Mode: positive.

MsmsSpectrum(spectrumId=1, chargeState="1+", precMz=496.2032, ions=[(111.0430,16,"C6H7O2+"),(133.0505,32),(153.0541,20,"C8H9O3+"),(185.0820,100,"C12H11NO+•"),(186.0944,20),(194.0643,12,"C6H12NO6+"),(197.0823,12,"C13H11NO+•"),(209.0818,37,"C14H11NO+•"),(251.0157,13),(258.0793,13),(281.1012,25),(283.1527,14,"C15H23O5+"),(317.1217,12,"C14H21O8+"),(396.0804,12)])
ID: Ion formula C20H34NO13+; adduct and structure open. (p = 0.97). It comes off at 2.3 min.

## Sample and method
Source: Homo sapiens
Acquired on: maXis impact HD
Method: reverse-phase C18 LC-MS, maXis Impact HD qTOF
Extract: 90% ethanol-water
Material: stool (fecal swab)
Data set: American Gut Phase 1 - Metabolomics
